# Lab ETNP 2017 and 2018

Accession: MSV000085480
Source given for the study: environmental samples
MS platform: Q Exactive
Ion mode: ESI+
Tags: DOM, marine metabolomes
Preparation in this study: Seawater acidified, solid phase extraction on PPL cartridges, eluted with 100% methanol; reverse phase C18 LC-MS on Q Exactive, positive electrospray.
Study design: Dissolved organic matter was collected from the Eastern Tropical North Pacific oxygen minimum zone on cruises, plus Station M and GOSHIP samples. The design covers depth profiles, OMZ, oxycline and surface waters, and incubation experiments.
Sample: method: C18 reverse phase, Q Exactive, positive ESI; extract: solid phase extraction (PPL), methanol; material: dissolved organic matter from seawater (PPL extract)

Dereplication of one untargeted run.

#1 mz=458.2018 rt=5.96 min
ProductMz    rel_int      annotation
285.1120     501
317.1385     477          C18H21O5+
345.1333     619          C19H21O6+
363.1440     608          C19H23O7+
377.1602     663          C20H25O7+
391.1386     633          C20H23O8+
395.1749     443
405.1501     676
409.1490     552          C20H25O9+
423.1634     999          C21H27O9+
Likely formula C21H28O10 ([M+NH4]+, ion C21H32NO10+). Confidence 0.96.

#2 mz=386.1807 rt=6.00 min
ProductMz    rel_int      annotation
245.1171     370          C15H17O3+
273.1119     448          C16H17O4+
291.1223     568          C16H19O5+
305.1378     563          C17H21O5+
319.1171     421          C17H19O6+
323.1485     505          C17H23O6+
333.1325     468          C18H21O6+
337.1286     474          C17H21O7+
351.1437     999          C18H23O7+
369.1537     694          C18H25O8+
Likely formula C18H24O8 ([M+NH4]+, ion C18H28NO8+). Confidence 0.99.

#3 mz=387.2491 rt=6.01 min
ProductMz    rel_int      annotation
96.0807      329          C6H10N+
100.0757     999          C5H10NO+
114.0913     628          C6H12NO+
115.0755     357          C6H11O2+
129.0910     361          C7H13O2+
192.1018     594          C11H14NO2+
224.1283     439          C12H18NO3+
242.1389     504          C12H20NO4+
256.1544     546          C13H22NO4+
387.2493     641          precursor
Likely formula C19H34N2O6 ([M+H]+, ion C19H35N2O6+). Confidence 0.97.

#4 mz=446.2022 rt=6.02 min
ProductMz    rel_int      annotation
273.1116     681
319.1174     747          C17H19O6+
333.1325     830          C18H21O6+
351.1437     900          C18H23O7+
361.1282     714          C19H21O7+
365.1616     694
379.1392     939          C19H23O8+
393.1546     791          C20H25O8+
397.1509     712          C19H25O9+
411.1664     999          C20H27O9+
Likely formula C20H28O10 ([M+NH4]+, ion C20H32NO10+). Confidence 0.90.

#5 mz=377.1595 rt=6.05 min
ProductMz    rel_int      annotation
211.1126     200          C15H15O+
225.1276     188          C16H17O+
253.1212     230          C17H17O2+
271.1328     243          C17H19O3+
285.1485     205          C18H21O3+
299.1275     315          C18H19O4+
313.1430     299          C19H21O4+
331.1535     308          C19H23O5+
359.1492     376          C20H23O6+
377.1583     999          precursor
Ion formula C20H25O7+; adduct and structure open. Confidence 1.00.

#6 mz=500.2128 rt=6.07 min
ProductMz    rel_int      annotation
327.1219     496
341.1385     391          C20H21O5+
373.1266     482          C20H21O7+
387.1400     638
405.1565     636          C21H25O8+
419.1691     499          C22H27O8+
433.1447     529
447.1525     450
451.1606     434          C22H27O10+
465.1736     999          C23H29O10+
Likely formula C23H30O11 ([M+NH4]+, ion C23H34NO11+). Confidence 0.95.

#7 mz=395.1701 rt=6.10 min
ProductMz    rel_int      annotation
215.1069     629          C14H15O2+
229.1220     654          C15H17O2+
257.1169     671          C16H17O3+
271.1327     783          C17H19O3+
299.1269     772          C18H19O4+
317.1382     771          C18H21O5+
331.1538     762          C19H23O5+
377.1601     999          C20H25O7+
378.1596     580
395.1708     952          precursor
Ion formula C20H27O8+; adduct and structure open. Confidence 1.00.

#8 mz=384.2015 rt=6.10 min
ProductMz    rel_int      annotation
289.1431     401          C17H21O4+
303.1223     388          C17H19O5+
303.1586     776          C18H23O4+
321.1326     449          C17H21O6+
321.1693     512          C18H25O5+
331.1537     619          C19H23O5+
349.1274     788
349.1647     999          C19H25O6+
367.1376     588
367.1756     766          C19H27O7+
Likely formula C19H26O7 ([M+NH4]+, ion C19H30NO7+). Confidence 0.99.

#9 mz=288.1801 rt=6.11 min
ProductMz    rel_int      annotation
96.0807      304          C6H10N+
111.0440     110          C6H7O2+
114.0912     999          C6H12NO+
129.0908     210          C7H13O2+
146.1174     115          C7H16NO2+
206.1174     270          C12H16NO2+
224.1280     376          C12H18NO3+
228.1592     202          C12H22NO3+
256.1540     346          C13H22NO4+
288.1799     111          precursor
Likely formula C14H25NO5 ([M+H]+, ion C14H26NO5+). Class: Fatty Acyls. Confidence 1.00.
Candidates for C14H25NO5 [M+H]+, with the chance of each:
  COC(=O)CCCCCNC(=O)CCCCCC(=O)O (in silico): 0.10
  COC(=O)CCCCCNC(=O)CCCCC(=O)OC (in silico): 0.05
  something else: 0.85

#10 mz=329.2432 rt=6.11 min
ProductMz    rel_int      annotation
88.1121      89           C5H14N+
114.0913     909          C6H12NO+
170.1538     461          C10H20NO+
198.1488     999          C11H20NO2+
205.1223     70
233.1176     78
242.1395     100          C12H20NO4+
269.1378     128
294.1422     105
329.2433     299          precursor
Best ion formula, uncertain: C17H33N2O4+. Confidence 0.64.

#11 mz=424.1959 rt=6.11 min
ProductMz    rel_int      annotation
283.1328     251          C18H19O3+
315.1583     275          C19H23O4+
329.1379     437          C19H21O5+
343.1541     519          C20H23O5+
347.1490     259          C19H23O6+
361.1642     370          C20H25O6+
371.1483     372          C21H23O6+
375.1460     256
389.1588     999          C21H25O7+
407.1703     701          C21H27O8+
Likely formula C21H26O8 ([M+NH4]+, ion C21H30NO8+). Confidence 0.94.

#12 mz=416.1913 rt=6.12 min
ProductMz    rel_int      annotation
275.1273     519          C16H19O4+
303.1218     795          C17H19O5+
321.1327     836          C17H21O6+
335.1482     530          C18H23O6+
339.1438     482          C17H23O7+
349.1279     689          C18H21O7+
353.1591     577          C18H25O7+
363.1432     748          C19H23O7+
367.1382     607          C18H23O8+
381.1543     999          C19H25O8+
Likely formula C19H26O9 ([M+NH4]+, ion C19H30NO9+). Confidence 0.96.

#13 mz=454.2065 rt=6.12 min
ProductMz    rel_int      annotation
299.1274     427
313.1431     484          C19H21O4+
341.1382     653          C20H21O5+
359.1493     708          C20H23O6+
373.1648     640          C21H25O6+
387.1426     577          C21H23O7+
391.1772     493          C21H27O7+
401.1552     523
419.1698     999          C22H27O8+
437.1866     497
Likely formula C22H28O9 ([M+NH4]+, ion C22H32NO9+). Confidence 0.97.

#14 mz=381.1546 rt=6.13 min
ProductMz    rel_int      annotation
201.0907     698          C13H13O2+
215.1068     889          C14H15O2+
229.1220     810          C15H17O2+
257.1170     882          C16H17O3+
285.1116     679          C17H17O4+
303.1221     893          C17H19O5+
317.1382     689          C18H21O5+
345.1697     714
363.1408     856
381.1535     999          precursor
Ion formula C19H25O8+; adduct and structure open. Confidence 1.00. May be an in-source fragment of 12.

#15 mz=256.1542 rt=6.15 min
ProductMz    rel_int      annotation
96.0808      577          C6H10N+
114.0913     999          C6H12NO+
129.0909     228          C7H13O2+
139.0749     116          C8H11O2+
178.1227     166          C11H16NO+
180.1384     54           C11H18NO+
206.1176     369          C12H16NO2+
224.1282     405          C12H18NO3+
228.1593     308          C12H22NO3+
239.1274     118          C13H19O4+
Ion formula C13H22NO4+; adduct and structure open. Class: Fatty Acyls. Confidence 1.00.

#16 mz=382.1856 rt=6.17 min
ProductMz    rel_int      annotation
259.1325     243          C16H19O3+
287.1275     436          C17H19O4+
301.1428     549          C18H21O4+
305.1377     281          C17H21O5+
319.1536     605          C18H23O5+
329.1376     410          C19H21O5+
347.1490     999          C19H23O6+
347.1862     291
365.1595     989          C19H25O7+
382.1895     332          precursor
Likely formula C19H24O7 ([M+NH4]+, ion C19H28NO7+). Confidence 0.96.

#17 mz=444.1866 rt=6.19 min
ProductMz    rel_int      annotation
303.1220     656          C17H19O5+
317.1381     645          C18H21O5+
331.1168     741          C18H19O6+
331.1535     645          C19H23O5+
349.1277     999          C18H21O7+
363.1431     660          C19H23O7+
377.1193     700
391.1804     659
395.1269     714
409.1416     979
Likely formula C20H26O10 ([M+NH4]+, ion C20H30NO10+). Confidence 0.97.

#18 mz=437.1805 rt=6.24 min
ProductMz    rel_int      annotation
253.1229     741          C17H17O2+
295.1327     645          C19H19O3+
299.1271     602          C18H19O4+
313.1423     836          C19H21O4+
341.1385     919          C20H21O5+
359.1487     999          C20H23O6+
373.1649     688          C21H25O6+
387.1397     627
405.1594     700
419.1661     636
Likely formula C22H28O9 ([M+H]+, ion C22H29O9+). Confidence 0.92.

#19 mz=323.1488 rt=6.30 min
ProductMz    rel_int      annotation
173.1322     517          C13H17+
189.0908     505          C12H13O2+
203.1068     575          C13H15O2+
217.1224     761          C14H17O2+
245.1171     805          C15H17O3+
259.1328     629          C16H19O3+
263.1269     556          C15H19O4+
277.1433     659          C16H21O4+
305.1380     999          C17H21O5+
323.1487     831          precursor
Ion formula C17H23O6+; adduct and structure open. Confidence 1.00.

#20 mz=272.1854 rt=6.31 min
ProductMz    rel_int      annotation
81.0700      70           C6H9+
98.0964      999          C6H12N+
111.0440     76           C6H7O2+
130.1226     114          C7H16NO+
208.1331     118          C12H18NO2+
212.1644     86           C12H22NO2+
222.1489     47           C13H20NO2+
240.1593     183          C13H22NO3+
Likely formula C14H25NO4 ([M+H]+, ion C14H26NO4+). Class: Fatty Acyls. Confidence 0.86.

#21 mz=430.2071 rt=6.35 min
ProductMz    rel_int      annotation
317.1384     711          C18H21O5+
335.1111     474          C17H19O7+
335.1488     999          C18H23O6+
345.1328     491          C19H21O6+
349.1646     632          C19H25O6+
353.1595     466          C18H25O7+
363.1435     636          C19H23O7+
377.1587     546          C20H25O7+
381.1572     615
395.1711     917          C20H27O8+
Likely formula C20H28O9 ([M+NH4]+, ion C20H32NO9+). Confidence 0.98.

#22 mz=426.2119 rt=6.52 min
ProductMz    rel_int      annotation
285.1484     410          C18H21O3+
313.1428     450          C19H21O4+
331.1537     557          C19H23O5+
345.1702     580          C20H25O5+
359.1494     428          C20H23O6+
363.1817     439          C20H27O6+
373.1645     619          C21H25O6+
377.1619     476
391.1771     999          C21H27O7+
409.1908     660
Likely formula C21H28O8 ([M+NH4]+, ion C21H32NO8+). Confidence 0.96.

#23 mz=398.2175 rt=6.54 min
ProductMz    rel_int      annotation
261.1113     262
303.1221     290          C17H19O5+
317.1379     261          C18H21O5+
317.1747     673          C19H25O4+
335.1484     279          C18H23O6+
345.1698     663          C20H25O5+
363.1422     386
363.1805     999          C20H27O6+
381.1532     324
381.1919     275          C20H29O7+
Likely formula C20H28O7 ([M+NH4]+, ion C20H32NO7+). Confidence 0.98.

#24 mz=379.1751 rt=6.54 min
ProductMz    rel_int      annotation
227.1070     500          C15H15O2+
255.1380     700          C17H19O2+
283.1323     642          C18H19O3+
287.1277     538          C17H19O4+
301.1427     793          C18H21O4+
315.1584     675          C19H23O4+
329.1382     511          C19H21O5+
343.1539     506          C20H23O5+
361.1649     869          C20H25O6+
379.1759     999          precursor
Ion formula C20H27O7+; adduct and structure open. Confidence 1.00.

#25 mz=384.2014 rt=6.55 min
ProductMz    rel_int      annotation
289.1429     494          C17H21O4+
303.1586     488          C18H23O4+
317.1381     382          C18H21O5+
321.1691     480          C18H25O5+
331.1537     611          C19H23O5+
335.1487     403          C18H23O6+
349.1268     506
349.1647     999          C19H25O6+
367.1373     466
367.1756     754          C19H27O7+
Likely formula C19H26O7 ([M+NH4]+, ion C19H30NO7+). Confidence 0.97.

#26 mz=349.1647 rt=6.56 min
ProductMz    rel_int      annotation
229.1218     392          C15H17O2+
243.1377     452          C16H19O2+
257.1541     409          C17H21O2+
271.1326     537          C17H19O3+
285.1479     643          C18H21O3+
289.1429     464          C17H21O4+
303.1582     658          C18H23O4+
313.1428     382          C19H21O4+
331.1536     739          C19H23O5+
349.1651     999          precursor
Ion formula C19H25O6+; adduct and structure open. Confidence 1.00.

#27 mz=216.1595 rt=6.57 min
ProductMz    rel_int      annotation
86.0600      52           C4H8NO+
88.1121      55           C5H14N+
101.0596     151          C5H9O2+
114.0549     56           C5H8NO2+
129.0544     125          C6H9O3+
156.1382     638          C9H18NO+
184.1330     999          C10H18NO2+
Likely formula C11H21NO3 ([M+H]+, ion C11H22NO3+). Class: Fatty Acyls. Confidence 1.00.

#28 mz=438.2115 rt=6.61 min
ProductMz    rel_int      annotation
297.1481     325          C19H21O3+
315.1578     360          C19H23O4+
325.1433     404          C20H21O4+
339.1589     395          C21H23O4+
343.1541     539          C20H23O5+
357.1694     639          C21H25O5+
375.1807     544          C21H27O6+
385.1635     499          C22H25O6+
403.1747     999          C22H27O7+
421.1890     834
Likely formula C22H28O8 ([M+NH4]+, ion C22H32NO8+). Confidence 0.94.

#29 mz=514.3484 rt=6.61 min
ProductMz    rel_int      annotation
114.0913     411          C6H12NO+
129.0909     290          C7H13O2+
182.1539     252          C11H20NO+
210.1487     999          C12H20NO2+
224.1282     265          C12H18NO3+
256.1539     281          C13H22NO4+
259.2012     221          C13H27N2O3+
337.2114     219          C18H29N2O4+
369.2383     241          C19H33N2O5+
514.3481     633          precursor
Likely formula C26H47N3O7 ([M+H]+, ion C26H48N3O7+). Class: Fatty Acyls. Confidence 1.00.
Candidates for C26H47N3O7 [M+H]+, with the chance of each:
  COC(=O)CCCCCNC(=O)CCCCCNC(=O)CCCCCNC(=O)CCCCC(=O)OC: 0.46
  something else: 0.54

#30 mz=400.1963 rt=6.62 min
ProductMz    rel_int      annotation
259.1325     515          C16H19O3+
287.1272     606          C17H19O4+
305.1378     722          C17H21O5+
319.1534     619          C18H23O5+
333.1322     681          C18H21O6+
337.1647     502          C18H25O6+
347.1489     507          C19H23O6+
351.1434     643          C18H23O7+
365.1591     999          C19H25O7+
383.1709     568          C19H27O8+
Likely formula C19H26O8 ([M+NH4]+, ion C19H30NO8+). Confidence 0.98.

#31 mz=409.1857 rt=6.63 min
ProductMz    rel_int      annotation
253.1222     693
271.1324     855          C17H19O3+
285.1480     741          C18H21O3+
313.1432     846          C19H21O4+
331.1537     999          C19H23O5+
345.1697     736          C20H25O5+
359.1485     729          C20H23O6+
373.1640     855          C21H25O6+
377.1608     688          C20H25O7+
391.1758     821          C21H27O7+
Ion formula C21H29O8+; adduct and structure open. Confidence 1.00.

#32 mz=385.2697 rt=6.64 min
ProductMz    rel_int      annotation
96.0807      349          C6H10N+
98.0964      872          C6H12N+
114.0913     606          C6H12NO+
129.0909     518          C7H13O2+
180.1385     126          C11H18NO+
206.1175     350          C12H16NO2+
208.1330     132          C12H18NO2+
224.1281     647          C12H18NO3+
228.1595     136          C12H22NO3+
256.1541     999          C13H22NO4+
Ion formula C20H37N2O5+; adduct and structure open. Confidence 0.91.

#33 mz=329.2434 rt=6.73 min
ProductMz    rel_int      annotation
88.1121      86           C5H14N+
100.0756     531          C5H10NO+
115.0753     216          C6H11O2+
164.1069     92           C10H14NO+
170.1539     575          C10H20NO+
192.1018     298
198.1488     999          C11H20NO2+
210.1125     165
242.1386     260          C12H20NO4+
329.2437     318          precursor
Likely formula C17H32N2O4 ([M+H]+, ion C17H33N2O4+). Confidence 0.97.

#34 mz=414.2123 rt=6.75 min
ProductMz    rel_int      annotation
301.1428     665          C18H21O4+
315.1586     530          C19H23O4+
319.1536     694          C18H23O5+
333.1693     931          C19H25O5+
347.1490     606          C19H23O6+
351.1806     630          C19H27O6+
361.1650     782          C20H25O6+
365.1594     725          C19H25O7+
379.1753     999          C20H27O7+
397.1909     617
Ion formula C20H32NO8+; adduct and structure open. Confidence 1.00.

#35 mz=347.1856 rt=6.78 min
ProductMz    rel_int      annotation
201.1274     999          C14H17O+
227.1068     524          C15H15O2+
229.1223     691          C15H17O2+
241.1589     545          C17H21O+
269.1534     769          C18H21O2+
283.1688     612          C19H23O2+
287.1639     589          C18H23O3+
311.1626     534          C20H23O3+
329.1746     960          C20H25O4+
347.1863     639          precursor
Ion formula C20H27O5+; adduct and structure open. Confidence 1.00.

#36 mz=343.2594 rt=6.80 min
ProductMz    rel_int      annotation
100.1120     106          C6H14N+
114.0913     999          C6H12NO+
129.0912     74           C7H13O2+
146.1175     135          C7H16NO2+
184.1696     78           C11H22NO+
228.1594     73           C12H22NO3+
242.1751     270          C13H24NO3+
259.2017     190          C13H27N2O3+
311.2319     79           C17H31N2O3+
343.2590     294          precursor
Likely formula C18H34N2O4 ([M+H]+, ion C18H35N2O4+). Class: Fatty Acyls. Confidence 0.95.

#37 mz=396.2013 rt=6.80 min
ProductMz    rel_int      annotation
255.1374     249          C17H19O2+
301.1430     429          C18H21O4+
315.1585     577          C19H23O4+
319.1543     325          C18H23O5+
329.1383     284          C19H21O5+
333.1694     417          C19H25O5+
343.1538     458          C20H23O5+
347.1495     289          C19H23O6+
361.1648     975          C20H25O6+
379.1762     999          C20H27O7+
Likely formula C20H26O7 ([M+NH4]+, ion C20H30NO7+). Confidence 0.96.

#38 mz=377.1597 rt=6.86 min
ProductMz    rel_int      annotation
211.1120     270          C15H15O+
253.1228     292          C17H17O2+
257.1161     300          C16H17O3+
271.1328     373          C17H19O3+
299.1270     322          C18H19O4+
299.1635     289          C19H23O3+
313.1431     269          C19H21O4+
359.1487     673          C20H23O6+
359.1864     292
377.1587     999          precursor
Ion formula C20H25O7+; adduct and structure open. May be an in-source fragment. Confidence 1.00.
